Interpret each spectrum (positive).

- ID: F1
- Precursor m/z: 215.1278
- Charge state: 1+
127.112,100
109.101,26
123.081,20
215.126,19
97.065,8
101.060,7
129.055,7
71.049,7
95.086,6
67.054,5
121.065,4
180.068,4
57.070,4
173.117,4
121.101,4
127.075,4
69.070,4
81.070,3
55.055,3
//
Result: Ion formula C11H19O4+; adduct and structure open. Confidence 0.96. RT 35.3 min.
Peak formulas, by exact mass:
- 57.070 C4H9+
- 67.054 C5H7+
- 71.049 C4H7O+
- 95.086 C7H11+
- 97.065 C6H9O+
- 101.060 C5H9O2+
- 109.101 C8H13+
- 121.065 C8H9O+ (loss of C3H10O3)
- 123.081 C8H11O+ (loss of C3H8O3)
- 127.112 C8H15O+ (loss of C3H4O3)
- 129.055 C6H9O3+ (loss of C5H10O)
- 215.126 C11H19O4+ precursor

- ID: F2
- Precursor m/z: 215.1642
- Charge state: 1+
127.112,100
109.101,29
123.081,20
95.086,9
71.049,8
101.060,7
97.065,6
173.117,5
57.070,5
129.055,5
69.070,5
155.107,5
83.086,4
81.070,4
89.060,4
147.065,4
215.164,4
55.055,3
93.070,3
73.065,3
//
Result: Ion formula C12H23O3+; adduct and structure open. Confidence 0.99. RT 35.3 min.
Peak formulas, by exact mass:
- 57.070 C4H9+
- 69.070 C5H9+
- 71.049 C4H7O+
- 81.070 C6H9+
- 83.086 C6H11+
- 95.086 C7H11+
- 97.065 C6H9O+
- 101.060 C5H9O2+
- 109.101 C8H13+
- 127.112 C8H15O+ (loss of C4H8O2)
- 129.055 C6H9O3+ (loss of C6H14)
- 155.107 C9H15O2+ (loss of C3H8O)
- 173.117 C9H17O3+ (loss of C3H6)
- 215.164 C12H23O3+ precursor

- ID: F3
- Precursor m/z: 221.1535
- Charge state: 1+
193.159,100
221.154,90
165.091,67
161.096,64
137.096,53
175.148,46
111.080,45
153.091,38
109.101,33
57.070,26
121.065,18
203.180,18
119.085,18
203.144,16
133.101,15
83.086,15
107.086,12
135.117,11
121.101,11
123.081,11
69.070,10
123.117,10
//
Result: Ion C14H21O2+, likely [M+H]+ of C14H20O2; structure open. Confidence 0.79. RT 35.3 min.
Ranked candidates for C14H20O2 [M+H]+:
- 2,6-Di-tert-butyl-1,4-benzoquinone, CC(C)(C)C1=CC(=O)C=C(C(C)(C)C)C1=O: 15%
- 3,5-Di-tert-butyl-o-benzoquinone, CC(C)(C)C1=CC(=O)C(=O)C(C(C)(C)C)=C1: 7%
- CC(C)(C)C1=CC(=O)C(C(C)(C)C)=CC1=O: 5%
- none of these: 73%
Peak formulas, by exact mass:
- 57.070 C4H9+
- 69.070 C5H9+
- 83.086 C6H11+
- 107.086 C8H11+
- 109.101 C8H13+
- 111.080 C7H11O+
- 119.085 C9H11+
- 121.065 C8H9O+
- 121.101 C9H13+
- 123.081 C8H11O+ (loss of C6H10O)
- 123.117 C9H15+ (loss of C5H6O2)
- 133.101 C10H13+ (loss of C4H8O2)
- 135.117 C10H15+ (loss of C4H6O2)
- 137.096 C9H13O+ (loss of C5H8O)
- 153.091 C9H13O2+ (loss of C5H8)
- 161.096 C11H13O+ (loss of C3H8O)
- 165.091 C10H13O2+ (loss of C4H8)
- 175.148 C13H19+ (loss of CH2O2)
- 193.159 C13H21O+ (loss of CO)
- 203.144 C14H19O+ (loss of H2O)
- 221.154 C14H21O2+ precursor

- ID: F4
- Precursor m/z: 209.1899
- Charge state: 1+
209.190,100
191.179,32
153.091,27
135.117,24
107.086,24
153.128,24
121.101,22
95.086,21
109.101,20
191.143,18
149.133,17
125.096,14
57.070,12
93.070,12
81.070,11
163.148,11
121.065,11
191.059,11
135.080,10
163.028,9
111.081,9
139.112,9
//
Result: Ion C14H25O+, likely [M+H]+ of C14H24O; structure open. Confidence 0.93. RT 35.3 min.
Peak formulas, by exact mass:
- 57.070 C4H9+
- 81.070 C6H9+
- 93.070 C7H9+
- 95.086 C7H11+
- 107.086 C8H11+
- 109.101 C8H13+
- 111.081 C7H11O+ (loss of C7H14)
- 121.101 C9H13+ (loss of C5H12O)
- 125.096 C8H13O+ (loss of C6H12)
- 135.117 C10H15+ (loss of C4H10O)
- 139.112 C9H15O+ (loss of C5H10)
- 149.133 C11H17+ (loss of C3H8O)
- 153.128 C10H17O+ (loss of C4H8)
- 163.148 C12H19+ (loss of C2H6O)
- 191.179 C14H23+ (loss of H2O)
- 209.190 C14H25O+ precursor

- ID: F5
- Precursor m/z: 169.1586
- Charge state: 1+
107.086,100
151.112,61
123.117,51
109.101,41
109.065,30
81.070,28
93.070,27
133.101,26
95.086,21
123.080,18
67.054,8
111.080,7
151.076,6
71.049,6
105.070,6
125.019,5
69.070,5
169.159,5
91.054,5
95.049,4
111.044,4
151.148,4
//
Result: Ion C11H21O+, likely [M+H]+ of C11H20O; structure open. Confidence 0.90. RT 35.3 min.
Peak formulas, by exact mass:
- 67.054 C5H7+
- 69.070 C5H9+
- 71.049 C4H7O+ (loss of C7H14)
- 81.070 C6H9+ (loss of C5H12O)
- 95.086 C7H11+ (loss of C4H10O)
- 107.086 C8H11+ (loss of C3H10O)
- 109.101 C8H13+ (loss of C3H8O)
- 111.080 C7H11O+ (loss of C4H10)
- 123.117 C9H15+ (loss of C2H6O)
- 151.148 C11H19+ (loss of H2O)
- 169.159 C11H21O+ precursor

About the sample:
Source given for the study: environmental samples
Study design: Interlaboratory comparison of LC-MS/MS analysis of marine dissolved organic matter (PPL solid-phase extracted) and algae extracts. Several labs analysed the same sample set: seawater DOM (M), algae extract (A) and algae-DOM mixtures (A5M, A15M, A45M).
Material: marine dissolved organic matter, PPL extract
Extract: PPL solid-phase extraction
Method: laboratory 24
Project: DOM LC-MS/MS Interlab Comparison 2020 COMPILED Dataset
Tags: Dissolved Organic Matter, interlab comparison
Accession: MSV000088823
